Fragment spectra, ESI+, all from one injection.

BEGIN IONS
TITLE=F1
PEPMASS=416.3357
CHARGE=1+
85.0286 100 C4H5O2+
151.0755 54 C9H11O2+
416.3366 44 C23H46NO5+ (precursor)
119.0857 22 C9H11+
133.0651 22 C9H9O+
397.3102 14
95.0855 14 C7H11+
109.1012 13 C8H13+
60.0813 13 C3H10N+
81.0701 13 C6H9+
191.1068 12 C12H15O2+
107.0857 10 C8H11+
261.2207 10
133.1013 9 C10H13+
121.1013 8 C9H13+
93.0700 8 C7H9+
135.1168 7 C10H15+
159.1168 7 C12H15+
123.1170 7 C9H15+
149.1321 6 C11H17+
161.1327 6 C12H17+
137.0594 6 C8H9O2+
69.0702 6 C5H9+
145.0496 5 C6H9O4+
398.3120 5
97.1012 5 C7H13+
213.1645 5 C16H21+
103.0389 5 C4H7O3+
END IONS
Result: Fragments are those of a acylcarnitine. Mass fits CAR 16:0;O, C23H45NO5, as [M+H]+. Retention 5.0 min.

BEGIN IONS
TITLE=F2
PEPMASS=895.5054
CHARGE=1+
109.0285 100 C6H5O2+
127.0390 71 C6H7O3+
169.0496 42 C8H9O4+
229.0708 25 C10H13O6+
81.0337 16 C5H5O+
103.0390 13 C4H7O3+
289.0914 12 C12H17O8+
97.0285 9 C5H5O2+
187.0601 8 C8H11O5+
69.0338 6 C4H5O+
139.0389 6 C7H7O3+
95.0856 5 C7H11+
110.0317 5
128.0425 5
211.0599 4 C10H11O5+
109.1011 4 C8H13+
439.3577 4
135.1166 4
99.0440 4
421.3462 3
457.3679 3
85.0285 3
121.1012 3
107.0856 3
203.1793 3
161.1324 3
111.0803 3
149.1327 2
END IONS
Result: The ion is C47H75O16+. (p = 0.96). Retention 5.0 min.

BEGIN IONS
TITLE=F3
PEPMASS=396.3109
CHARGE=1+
85.0285 100 C4H5O2+
396.3109 45 C23H42NO4+ (precursor)
60.0813 16 C3H10N+
69.0702 7 C5H9+
144.1019 4
86.0318 4
83.0857 4
95.0855 4
81.0701 3
55.0548 3
97.1012 3
109.1012 2
217.1953 2
END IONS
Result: The ion is C23H42NO4+. (p = 1.00). Retention 5.0 min.

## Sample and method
Sample origin: Mus musculus
MS platform: Q Exactive
Study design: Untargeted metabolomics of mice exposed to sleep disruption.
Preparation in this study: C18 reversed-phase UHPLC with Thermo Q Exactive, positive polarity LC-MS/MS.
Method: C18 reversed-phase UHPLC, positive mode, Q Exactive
Treatment: sleep disruption (group not specified)
Strain: C57BL/6N
Title: ONR MouseStudy
